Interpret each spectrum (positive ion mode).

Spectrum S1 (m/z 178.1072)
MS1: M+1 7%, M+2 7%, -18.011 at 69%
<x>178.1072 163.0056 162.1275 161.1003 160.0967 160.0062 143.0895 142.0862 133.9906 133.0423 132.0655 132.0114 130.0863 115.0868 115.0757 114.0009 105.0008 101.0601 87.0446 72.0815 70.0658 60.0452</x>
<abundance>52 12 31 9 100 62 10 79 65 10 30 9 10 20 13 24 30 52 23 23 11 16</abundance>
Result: C7H16NO4+; most likely C7H15NO4 as [M+H]+. No structure assigned. Estimated probability 0.95. Elutes at 9.2 min. Energy setting: 30.
Peak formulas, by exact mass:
178.1072 C7H16NO4+ precursor
160.0967 C7H14NO3+ loss of H2O
142.0862 C7H12NO2+ loss of 2 H2O
132.0655 C5H10NO3+ loss of C2H6O
130.0863 C6H12NO2+ loss of CH4O2
115.0757 C6H11O2+ loss of CH5NO2
101.0601 C5H9O2+ loss of C2H7NO2
87.0446 C4H7O2+ loss of C3H9NO2
72.0815 C4H10N+ loss of C3H6O4
70.0658 C4H8N+ loss of C3H8O4
60.0452 C2H6NO+ loss of C5H10O3

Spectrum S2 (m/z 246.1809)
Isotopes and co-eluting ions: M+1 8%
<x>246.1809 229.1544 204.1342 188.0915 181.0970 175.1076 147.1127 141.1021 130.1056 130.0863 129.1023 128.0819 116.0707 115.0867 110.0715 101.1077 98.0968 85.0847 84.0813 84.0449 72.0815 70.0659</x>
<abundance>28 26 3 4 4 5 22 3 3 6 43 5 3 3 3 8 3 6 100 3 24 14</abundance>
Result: C11H24N3O3+; most likely C11H23N3O3 as [M+H]+. No structure assigned. Estimated probability 0.93. Elutes at 9.2 min. Energy setting: 30.
Peak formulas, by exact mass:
246.1809 C11H24N3O3+ precursor
229.1544 C11H21N2O3+ loss of NH3
175.1076 C7H15N2O3+ loss of C4H9N
147.1127 C6H15N2O2+ loss of C5H9NO
130.0863 C6H12NO2+ loss of C5H12N2O
129.1023 C6H13N2O+ loss of C5H11NO2
128.0819 C5H10N3O+ loss of C6H14O2
101.1077 C5H13N2+ loss of C6H11NO3
84.0813 C5H10N+ loss of C6H14N2O3
72.0815 C4H10N+ loss of C7H14N2O3
70.0659 C4H8N+ loss of C7H16N2O3
Chance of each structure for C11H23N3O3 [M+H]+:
Lysylvaline, CC(C)C(NC(=O)C(N)CCCCN)C(=O)O 0.30
Valyllysine, CC(C)C(N)C(=O)NC(CCCCN)C(=O)O 0.05
other 0.65

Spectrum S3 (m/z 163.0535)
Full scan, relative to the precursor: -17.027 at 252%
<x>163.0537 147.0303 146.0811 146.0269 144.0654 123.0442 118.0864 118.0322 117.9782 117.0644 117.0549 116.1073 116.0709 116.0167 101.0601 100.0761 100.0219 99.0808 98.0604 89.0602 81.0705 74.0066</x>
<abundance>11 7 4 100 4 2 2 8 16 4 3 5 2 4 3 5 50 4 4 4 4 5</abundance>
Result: Ion formula C5H11N2O2S+; adduct and structure open. Likely class: Carboxylic acids and derivatives. Estimated probability 1.00. Elutes at 9.2 min. Energy setting: 30.
Peak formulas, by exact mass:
163.0537 C5H11N2O2S+ precursor
146.0269 C5H8NO2S+ loss of NH3
118.0322 C4H8NOS+ loss of CH3NO
100.0761 C5H10NO+ loss of HNOS
100.0219 C4H6NS+ loss of CH5NO2
98.0604 C5H8NO+ loss of H3NOS
74.0066 C2H4NS+ loss of C3H7NO2
Chance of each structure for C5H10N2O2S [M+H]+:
2-amino-3-(2-iminoethylsulfanyl)propanoic acid, N=CCSCC(N)C(=O)O 0.18
NCC1NC(C(=O)O)CS1 (in silico) 0.12
other 0.70

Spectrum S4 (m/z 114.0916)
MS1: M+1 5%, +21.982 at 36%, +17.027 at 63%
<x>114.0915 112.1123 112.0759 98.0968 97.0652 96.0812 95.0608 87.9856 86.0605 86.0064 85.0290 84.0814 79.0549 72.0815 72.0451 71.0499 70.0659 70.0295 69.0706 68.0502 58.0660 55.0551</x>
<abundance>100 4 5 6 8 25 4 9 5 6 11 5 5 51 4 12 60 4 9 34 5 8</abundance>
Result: Ion formula C6H12NO+; adduct and structure open. Estimated probability 1.00. Elutes at 9.2 min. Energy setting: 30.
Peak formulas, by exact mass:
114.0915 C6H12NO+ precursor
97.0652 C6H9O+ loss of NH3
96.0812 C6H10N+ loss of H2O
86.0605 C4H8NO+ loss of C2H4
84.0814 C5H10N+ loss of CH2O
79.0549 C6H7+ loss of H2O + NH3
72.0815 C4H10N+ loss of C2H2O
72.0451 C3H6NO+ loss of C3H6
71.0499 C4H7O+ loss of C2H5N
70.0659 C4H8N+ loss of C2H4O
70.0295 C3H4NO+ loss of C3H8
69.0706 C5H9+ loss of CH3NO
68.0502 C4H6N+ loss of C2H6O
58.0660 C3H8N+ loss of C3H4O
55.0551 C4H7+ loss of C2H5NO

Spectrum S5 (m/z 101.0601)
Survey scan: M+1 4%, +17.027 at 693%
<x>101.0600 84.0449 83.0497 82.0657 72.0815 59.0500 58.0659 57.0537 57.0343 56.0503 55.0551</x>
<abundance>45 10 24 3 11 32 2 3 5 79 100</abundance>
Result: Ion formula C5H9O2+; adduct and structure open. May be an in-source fragment. Estimated probability 1.00. Elutes at 9.3 min. Energy setting: 30.
Peak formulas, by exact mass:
101.0600 C5H9O2+ precursor
83.0497 C5H7O+ loss of H2O
59.0500 C3H7O+ loss of C2H2O
57.0343 C3H5O+ loss of C2H4O
55.0551 C4H7+ loss of CH2O2

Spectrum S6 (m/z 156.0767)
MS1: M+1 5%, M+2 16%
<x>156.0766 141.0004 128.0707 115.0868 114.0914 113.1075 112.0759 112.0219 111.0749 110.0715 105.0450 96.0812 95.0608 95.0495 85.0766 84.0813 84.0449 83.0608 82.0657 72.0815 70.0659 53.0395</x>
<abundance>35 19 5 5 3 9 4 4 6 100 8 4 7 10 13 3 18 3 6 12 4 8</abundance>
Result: Ion formula C6H10N3O2+; adduct and structure open. Estimated probability 1.00. Elutes at 9.3 min. Energy setting: 30.
Peak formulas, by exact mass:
156.0766 C6H10N3O2+ precursor
110.0715 C5H8N3+ loss of CH2O2
95.0608 C5H7N2+ loss of CH3NO2
85.0766 C4H9N2+ loss of C2HNO2
84.0449 C4H6NO+ loss of C2H4N2O
82.0657 C5H8N+ loss of CH2N2O2
72.0815 C4H10N+ loss of C2N2O2
53.0395 C4H5+ loss of C2H5N3O2

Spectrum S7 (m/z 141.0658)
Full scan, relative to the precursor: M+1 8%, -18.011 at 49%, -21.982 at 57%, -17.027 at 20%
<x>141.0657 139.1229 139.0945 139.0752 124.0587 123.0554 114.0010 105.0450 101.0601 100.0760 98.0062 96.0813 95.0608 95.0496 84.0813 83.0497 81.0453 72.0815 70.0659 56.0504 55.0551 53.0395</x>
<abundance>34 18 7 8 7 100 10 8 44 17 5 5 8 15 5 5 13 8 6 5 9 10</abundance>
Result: Ion formula C6H9N2O2+; adduct and structure open. Estimated probability 1.00. Elutes at 9.3 min. Energy setting: 30.
Peak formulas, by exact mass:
141.0657 C6H9N2O2+ precursor
123.0554 C6H7N2O+ loss of H2O
105.0450 C6H5N2+ loss of 2 H2O
101.0601 C5H9O2+ loss of CN2
95.0608 C5H7N2+ loss of CH2O2
83.0497 C5H7O+ loss of CH2N2O
81.0453 C4H5N2+ loss of C2H4O2
70.0659 C4H8N+ loss of C2HNO2
56.0504 C3H6N+ loss of C3H3NO2
55.0551 C4H7+ loss of C2H2N2O2
53.0395 C4H5+ loss of C2H4N2O2

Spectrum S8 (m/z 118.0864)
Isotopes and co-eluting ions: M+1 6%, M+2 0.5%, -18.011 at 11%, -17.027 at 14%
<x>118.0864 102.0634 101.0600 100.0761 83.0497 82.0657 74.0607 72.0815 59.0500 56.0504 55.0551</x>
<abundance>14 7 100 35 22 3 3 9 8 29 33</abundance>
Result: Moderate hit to 5-aminopentanoate, NCCCCC(=O)O; C5H11NO2 as [M+H]+. The formula is firmer than the structure. Ambiguous: 3-Amino-2,2-dimethylpropanoic acid (CC(C)(CN)C(=O)O) fits too. Compound class: Organic acids and derivatives > Carboxylic acids and derivatives. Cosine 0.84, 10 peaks. Elutes at 9.3 min. Energy setting: 30.
Peak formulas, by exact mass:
118.0864 C5H12NO2+ precursor
101.0600 C5H9O2+ loss of NH3
100.0761 C5H10NO+ loss of H2O
83.0497 C5H7O+ loss of H2O + NH3
82.0657 C5H8N+ loss of 2 H2O
72.0815 C4H10N+ loss of CH2O2
59.0500 C3H7O+ loss of C2H5NO
56.0504 C3H6N+ loss of C2H6O2
55.0551 C4H7+ loss of CH5NO2

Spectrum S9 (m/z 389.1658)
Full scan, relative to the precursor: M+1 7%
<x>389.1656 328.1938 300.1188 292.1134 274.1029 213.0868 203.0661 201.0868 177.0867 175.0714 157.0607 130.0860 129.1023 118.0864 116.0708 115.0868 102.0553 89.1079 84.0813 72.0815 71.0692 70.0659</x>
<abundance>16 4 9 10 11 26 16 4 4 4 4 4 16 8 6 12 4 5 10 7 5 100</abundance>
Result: C15H25N4O8+; most likely C15H24N4O8 as [M+H]+. No structure assigned. Estimated probability 0.98. Elutes at 9.3 min. Energy setting: 30.
Peak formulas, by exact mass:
389.1656 C15H25N4O8+ precursor
300.1188 C12H18N3O6+ loss of C3H7NO2
292.1134 C10H18N3O7+ loss of C5H7NO
274.1029 C10H16N3O6+ loss of C5H9NO2
213.0868 C9H13N2O4+ loss of C6H12N2O4
203.0661 C7H11N2O5+ loss of C8H14N2O3
201.0868 C8H13N2O4+ loss of C7H12N2O4
129.1023 C6H13N2O+
118.0864 C5H12NO2+
116.0708 C5H10NO2+
115.0868 C5H11N2O+
89.1079 C4H13N2+
84.0813 C5H10N+
72.0815 C4H10N+
70.0659 C4H8N+
Chance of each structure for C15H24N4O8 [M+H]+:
CC(NC(=O)C(CO)NC(=O)C(CC(=O)O)NC(=O)C1CCCN1)C(=O)O (in silico) 0.12
other 0.88

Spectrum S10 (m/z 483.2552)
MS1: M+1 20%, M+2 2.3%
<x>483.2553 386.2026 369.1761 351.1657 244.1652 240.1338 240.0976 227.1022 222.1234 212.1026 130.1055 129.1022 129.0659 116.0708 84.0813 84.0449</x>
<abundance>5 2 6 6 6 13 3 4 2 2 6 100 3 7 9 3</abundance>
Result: C21H35N6O7+; most likely C21H34N6O7 as [M+H]+. No structure assigned. Estimated probability 0.96. Elutes at 9.3 min. Energy setting: 30.
Peak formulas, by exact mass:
483.2553 C21H35N6O7+ precursor
369.1761 C16H25N4O6+ loss of C5H10N2O
351.1657 C16H23N4O5+ loss of C5H12N2O2
244.1652 C11H22N3O3+
240.1338 C11H18N3O3+
227.1022 C10H15N2O4+
129.1022 C6H13N2O+
116.0708 C5H10NO2+
84.0813 C5H10N+
Chance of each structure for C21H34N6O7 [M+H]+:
NCCCCC(NC(=O)C(CCC(N)=O)NC(=O)C1CCC(=O)N1)C(=O)N1CCCC1C(=O)O (in silico) 0.20
other 0.80

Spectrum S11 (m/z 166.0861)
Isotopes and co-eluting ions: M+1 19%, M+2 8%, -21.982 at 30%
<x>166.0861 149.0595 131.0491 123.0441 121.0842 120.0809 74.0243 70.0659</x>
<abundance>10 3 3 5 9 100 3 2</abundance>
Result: Putatively Phenylalanine (C9H11NO2, [M+H]+): NC(Cc1ccccc1)C(=O)O. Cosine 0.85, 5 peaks. Elutes at 9.4 min. Energy setting: 30.
Peak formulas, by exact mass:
166.0861 C9H12NO2+ precursor
149.0595 C9H9O2+ loss of NH3
131.0491 C9H7O+ loss of H2O + NH3
120.0809 C8H10N+ loss of CH2O2

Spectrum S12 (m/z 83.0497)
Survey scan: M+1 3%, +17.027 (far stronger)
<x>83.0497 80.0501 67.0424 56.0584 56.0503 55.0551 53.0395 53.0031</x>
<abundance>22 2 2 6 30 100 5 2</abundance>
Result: Ion formula C5H7O+; adduct and structure open. Estimated probability 1.00. Elutes at 9.4 min. Energy setting: 30.
Peak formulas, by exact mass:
83.0497 C5H7O+ precursor
55.0551 C4H7+ loss of CO
53.0395 C4H5+ loss of CH2O

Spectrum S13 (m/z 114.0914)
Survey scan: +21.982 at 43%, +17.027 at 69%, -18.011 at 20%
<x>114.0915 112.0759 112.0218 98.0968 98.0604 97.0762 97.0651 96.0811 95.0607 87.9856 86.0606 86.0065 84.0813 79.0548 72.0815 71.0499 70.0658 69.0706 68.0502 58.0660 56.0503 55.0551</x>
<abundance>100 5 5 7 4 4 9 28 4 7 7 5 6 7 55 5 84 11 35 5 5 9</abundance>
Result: Ion formula C6H12NO+; adduct and structure open. Estimated probability 1.00. Elutes at 9.4 min. Energy setting: 30.
Peak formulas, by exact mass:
114.0915 C6H12NO+ precursor
98.0604 C5H8NO+ loss of CH4
97.0651 C6H9O+ loss of NH3
96.0811 C6H10N+ loss of H2O
86.0606 C4H8NO+ loss of C2H4
84.0813 C5H10N+ loss of CH2O
79.0548 C6H7+ loss of H2O + NH3
72.0815 C4H10N+ loss of C2H2O
71.0499 C4H7O+ loss of C2H5N
70.0658 C4H8N+ loss of C2H4O
69.0706 C5H9+ loss of CH3NO
68.0502 C4H6N+ loss of C2H6O
58.0660 C3H8N+ loss of C3H4O
56.0503 C3H6N+ loss of C3H6O
55.0551 C4H7+ loss of C2H5NO

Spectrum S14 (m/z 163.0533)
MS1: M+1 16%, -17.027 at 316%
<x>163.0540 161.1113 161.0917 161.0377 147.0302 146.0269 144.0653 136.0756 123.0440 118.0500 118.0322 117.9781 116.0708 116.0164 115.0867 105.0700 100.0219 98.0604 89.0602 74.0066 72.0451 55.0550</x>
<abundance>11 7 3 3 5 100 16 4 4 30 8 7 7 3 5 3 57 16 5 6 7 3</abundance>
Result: Ion formula C5H11N2O2S+; adduct and structure open. Likely class: Carboxylic acids and derivatives. Estimated probability 1.00. Elutes at 9.4 min. Energy setting: 30.
Peak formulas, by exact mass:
163.0540 C5H11N2O2S+ precursor
146.0269 C5H8NO2S+ loss of NH3
118.0322 C4H8NOS+ loss of CH3NO
116.0708 C5H10NO2+ loss of HNS
115.0867 C5H11N2O+ loss of OS
100.0219 C4H6NS+ loss of CH5NO2
98.0604 C5H8NO+ loss of H3NOS
89.0602 C4H9O2+ loss of CH2N2S
74.0066 C2H4NS+ loss of C3H7NO2
72.0451 C3H6NO+ loss of C2H5NOS
Chance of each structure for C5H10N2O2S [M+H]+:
2-amino-3-(2-iminoethylsulfanyl)propanoic acid, N=CCSCC(N)C(=O)O 0.18
NCC1NC(C(=O)O)CS1 (in silico) 0.12
other 0.70

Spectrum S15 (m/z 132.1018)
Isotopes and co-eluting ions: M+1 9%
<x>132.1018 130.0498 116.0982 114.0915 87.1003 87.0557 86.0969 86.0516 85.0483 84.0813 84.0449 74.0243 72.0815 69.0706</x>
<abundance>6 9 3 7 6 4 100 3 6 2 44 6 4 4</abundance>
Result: C6H14NO2+; most likely C6H13NO2 as [M+H]+. No structure assigned. Likely class: Carboxylic acids and derivatives. Estimated probability 0.94. Elutes at 9.4 min. Energy setting: 30.
Peak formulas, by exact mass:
132.1018 C6H14NO2+ precursor
114.0915 C6H12NO+ loss of H2O
86.0969 C5H12N+ loss of CH2O2
84.0449 C4H6NO+ loss of C2H8O
74.0243 C2H4NO2+ loss of C4H10
69.0706 C5H9+ loss of CH5NO2
Chance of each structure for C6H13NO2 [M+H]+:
Leucine, CC(C)CC(N)C(=O)O 0.31
Isoleucine, CCC(C)C(N)C(=O)O 0.05
other 0.64

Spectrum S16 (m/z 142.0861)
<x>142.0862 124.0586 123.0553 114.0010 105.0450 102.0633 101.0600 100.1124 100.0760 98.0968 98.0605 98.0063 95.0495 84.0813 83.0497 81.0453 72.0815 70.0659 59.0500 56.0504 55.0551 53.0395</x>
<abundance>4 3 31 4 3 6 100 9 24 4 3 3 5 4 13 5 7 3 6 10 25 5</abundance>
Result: Ion formula C7H12NO2+; adduct and structure open. Estimated probability 0.99. Elutes at 9.4 min. Energy setting: 30.
Peak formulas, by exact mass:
142.0862 C7H12NO2+ precursor
101.0600 C5H9O2+ loss of C2H3N
100.0760 C5H10NO+ loss of C2H2O
95.0495 C6H7O+ loss of CH5NO
83.0497 C5H7O+ loss of C2H5NO
72.0815 C4H10N+ loss of C3H2O2
59.0500 C3H7O+ loss of C4H5NO
56.0504 C3H6N+ loss of C4H6O2
55.0551 C4H7+ loss of C3H5NO2
53.0395 C4H5+ loss of C3H7NO2

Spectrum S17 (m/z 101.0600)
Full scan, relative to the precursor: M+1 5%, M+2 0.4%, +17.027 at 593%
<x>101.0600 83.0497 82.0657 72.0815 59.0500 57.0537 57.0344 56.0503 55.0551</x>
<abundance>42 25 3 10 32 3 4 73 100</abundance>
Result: C5H9O2+; most likely C5H8O2 as [M+H]+. No structure assigned. Estimated probability 0.98. Elutes at 9.4 min. Energy setting: 30.
Peak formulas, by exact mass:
101.0600 C5H9O2+ precursor
83.0497 C5H7O+ loss of H2O
59.0500 C3H7O+ loss of C2H2O
55.0551 C4H7+ loss of CH2O2
Chance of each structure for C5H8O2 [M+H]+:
5-valerolactone, O=C1CCCCO1 0.18
4-pentenoic acid, C=CCCC(=O)O 0.05
Gamma-Valerolactone, CC1CCC(=O)O1 0.05
Glutaraldehyde, O=CCCCC=O 0.03
other 0.69

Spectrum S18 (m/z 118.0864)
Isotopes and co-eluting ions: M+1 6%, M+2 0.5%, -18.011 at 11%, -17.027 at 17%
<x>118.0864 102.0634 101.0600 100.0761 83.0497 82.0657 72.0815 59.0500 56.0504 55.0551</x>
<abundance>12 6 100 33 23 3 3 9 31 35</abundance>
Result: Ion formula C5H12NO2+; adduct and structure open. Estimated probability 1.00. Elutes at 9.5 min. Energy setting: 30.
Peak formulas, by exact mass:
118.0864 C5H12NO2+ precursor
101.0600 C5H9O2+ loss of NH3
100.0761 C5H10NO+ loss of H2O
83.0497 C5H7O+ loss of H2O + NH3
59.0500 C3H7O+ loss of C2H5NO
56.0504 C3H6N+ loss of C2H6O2
55.0551 C4H7+ loss of CH5NO2

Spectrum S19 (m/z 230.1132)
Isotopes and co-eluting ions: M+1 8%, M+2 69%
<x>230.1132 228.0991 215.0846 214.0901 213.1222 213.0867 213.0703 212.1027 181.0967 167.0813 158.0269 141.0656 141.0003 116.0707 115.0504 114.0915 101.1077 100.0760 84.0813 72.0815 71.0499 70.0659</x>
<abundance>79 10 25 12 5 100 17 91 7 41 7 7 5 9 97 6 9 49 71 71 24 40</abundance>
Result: C9H16N3O4+; most likely C9H15N3O4 as [M+H]+. No structure assigned. Estimated probability 0.93. Elutes at 9.5 min. Energy setting: 30.
Peak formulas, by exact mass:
230.1132 C9H16N3O4+ precursor
213.0867 C9H13N2O4+ loss of NH3
212.1027 C9H14N3O3+ loss of H2O
167.0813 C8H11N2O2+ loss of CH5NO2
141.0656 C6H9N2O2+ loss of C3H7NO2
116.0707 C5H10NO2+ loss of C4H6N2O2
115.0504 C4H7N2O2+ loss of C5H9NO2
114.0915 C6H12NO+ loss of C3H4N2O3
101.1077 C5H13N2+ loss of C4H3NO4
100.0760 C5H10NO+ loss of C4H6N2O3
84.0813 C5H10N+ loss of C4H6N2O4
72.0815 C4H10N+ loss of C5H6N2O4
71.0499 C4H7O+ loss of C5H9N3O3
70.0659 C4H8N+ loss of C5H8N2O4

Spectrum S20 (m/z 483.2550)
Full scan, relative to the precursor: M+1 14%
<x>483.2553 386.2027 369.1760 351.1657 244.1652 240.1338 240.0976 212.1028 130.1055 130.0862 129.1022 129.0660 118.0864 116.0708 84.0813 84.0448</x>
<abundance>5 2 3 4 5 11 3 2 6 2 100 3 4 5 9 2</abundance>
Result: C21H35N6O7+; most likely C21H34N6O7 as [M+H]+. No structure assigned. Estimated probability 0.96. Elutes at 9.5 min. Energy setting: 30.
Peak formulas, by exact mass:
483.2553 C21H35N6O7+ precursor
351.1657 C16H23N4O5+ loss of C5H12N2O2
244.1652 C11H22N3O3+
240.1338 C11H18N3O3+
129.1022 C6H13N2O+
116.0708 C5H10NO2+
84.0813 C5H10N+
Chance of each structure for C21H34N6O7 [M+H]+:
NCCCCC(NC(=O)C(CCC(N)=O)NC(=O)C1CCC(=O)N1)C(=O)N1CCCC1C(=O)O (in silico) 0.20
other 0.80

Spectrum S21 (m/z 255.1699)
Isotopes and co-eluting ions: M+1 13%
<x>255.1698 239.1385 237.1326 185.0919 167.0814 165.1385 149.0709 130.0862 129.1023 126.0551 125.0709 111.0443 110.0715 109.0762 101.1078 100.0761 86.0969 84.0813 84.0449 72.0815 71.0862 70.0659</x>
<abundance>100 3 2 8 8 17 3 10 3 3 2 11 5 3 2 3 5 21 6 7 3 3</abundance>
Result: Level 4: C13H22N2O3 | [M+H]+. Elutes at 9.5 min. Energy setting: 30.
Peak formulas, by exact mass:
255.1698 C13H23N2O3+ precursor
239.1385 C12H19N2O3+ loss of CH4
185.0919 C8H13N2O3+ loss of C5H10
167.0814 C8H11N2O2+ loss of C5H12O
165.1385 C10H17N2+ loss of C3H6O3
130.0862 C6H12NO2+ loss of C7H11NO
129.1023 C6H13N2O+ loss of C7H10O2
126.0551 C6H8NO2+ loss of C7H15NO
125.0709 C6H9N2O+ loss of C7H14O2
111.0443 C6H7O2+ loss of C7H16N2O
109.0762 C6H9N2+ loss of C7H14O3
101.1078 C5H13N2+ loss of C8H10O3
100.0761 C5H10NO+ loss of C8H13NO2
86.0969 C5H12N+ loss of C8H11NO3
84.0813 C5H10N+ loss of C8H13NO3
84.0449 C4H6NO+ loss of C9H17NO2
72.0815 C4H10N+ loss of C9H13NO3
71.0862 C5H11+ loss of C8H12N2O3
70.0659 C4H8N+ loss of C9H15NO3

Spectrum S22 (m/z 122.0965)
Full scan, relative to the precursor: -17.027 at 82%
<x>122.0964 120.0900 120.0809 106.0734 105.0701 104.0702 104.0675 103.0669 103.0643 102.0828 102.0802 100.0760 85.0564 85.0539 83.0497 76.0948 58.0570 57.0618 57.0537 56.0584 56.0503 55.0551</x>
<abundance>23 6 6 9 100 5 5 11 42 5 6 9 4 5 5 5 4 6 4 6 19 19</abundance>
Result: C8H12N+; most likely C8H11N as [M+H]+. No structure assigned. Estimated probability 0.94. Elutes at 9.5 min. Energy setting: 30.
Peak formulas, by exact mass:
105.0701 C8H9+ loss of NH3
56.0503 C3H6N+ loss of C5H6
55.0551 C4H7+ loss of C4H5N
Chance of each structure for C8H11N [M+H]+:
Phenethylamine, NCCc1ccccc1 0.17
other 0.83

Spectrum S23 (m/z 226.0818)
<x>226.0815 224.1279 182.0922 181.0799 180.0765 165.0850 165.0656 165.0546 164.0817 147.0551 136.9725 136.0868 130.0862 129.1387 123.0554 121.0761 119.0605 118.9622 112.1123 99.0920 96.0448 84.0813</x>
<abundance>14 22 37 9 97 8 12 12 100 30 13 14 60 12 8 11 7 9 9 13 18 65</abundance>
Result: C9H12N3O4+; most likely C9H11N3O4 as [M+H]+. No structure assigned. Estimated probability 0.77. Elutes at 9.5 min. Energy setting: 30.
Peak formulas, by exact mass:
226.0815 C9H12N3O4+ precursor
182.0922 C8H12N3O2+ loss of CO2
180.0765 C8H10N3O2+ loss of CH2O2
165.0656 C8H9N2O2+ loss of CH3NO2
164.0817 C8H10N3O+ loss of CH2O3
147.0551 C8H7N2O+ loss of CH5NO3
136.0868 C7H10N3+ loss of C2H2O4
130.0862 C6H12NO2+ loss of C3N2O2
123.0554 C6H7N2O+ loss of C3H5NO3
121.0761 C7H9N2+ loss of C2H3NO4
119.0605 C7H7N2+ loss of C2H5NO4
96.0448 C5H6NO+ loss of C4H6N2O3
84.0813 C5H10N+ loss of C4H2N2O4

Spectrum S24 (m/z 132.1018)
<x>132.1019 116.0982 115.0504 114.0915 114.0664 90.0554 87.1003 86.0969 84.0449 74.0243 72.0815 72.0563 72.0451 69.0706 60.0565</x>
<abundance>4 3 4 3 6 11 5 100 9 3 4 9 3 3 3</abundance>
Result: C6H14NO2+; most likely C6H13NO2 as [M+H]+. No structure assigned. Likely class: Carboxylic acids and derivatives. Estimated probability 0.96. Elutes at 9.6 min. Energy setting: 30.
Peak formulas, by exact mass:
132.1019 C6H14NO2+ precursor
90.0554 C3H8NO2+ loss of C3H6
86.0969 C5H12N+ loss of CH2O2
84.0449 C4H6NO+ loss of C2H8O
72.0815 C4H10N+ loss of C2H4O2
Chance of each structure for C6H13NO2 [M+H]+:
Leucine, CC(C)CC(N)C(=O)O 0.31
Isoleucine, CCC(C)C(N)C(=O)O 0.05
other 0.64

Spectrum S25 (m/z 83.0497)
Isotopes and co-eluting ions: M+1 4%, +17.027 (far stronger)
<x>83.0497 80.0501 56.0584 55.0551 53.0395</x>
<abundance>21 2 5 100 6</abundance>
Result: Ion formula C5H7O+; adduct and structure open. Estimated probability 1.00. Elutes at 9.6 min. Energy setting: 30.
Peak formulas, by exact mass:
83.0497 C5H7O+ precursor
55.0551 C4H7+ loss of CO
53.0395 C4H5+ loss of CH2O

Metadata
Source: Mus musculus gut microbiota
MS platform: Thermo Q Exactive Orbitrap
Method: HILIC positive mode
Material: culture medium of fecal microbiota
Treatment: 13C-cellulose
Dose: 4 g/L
Time: 24 h
This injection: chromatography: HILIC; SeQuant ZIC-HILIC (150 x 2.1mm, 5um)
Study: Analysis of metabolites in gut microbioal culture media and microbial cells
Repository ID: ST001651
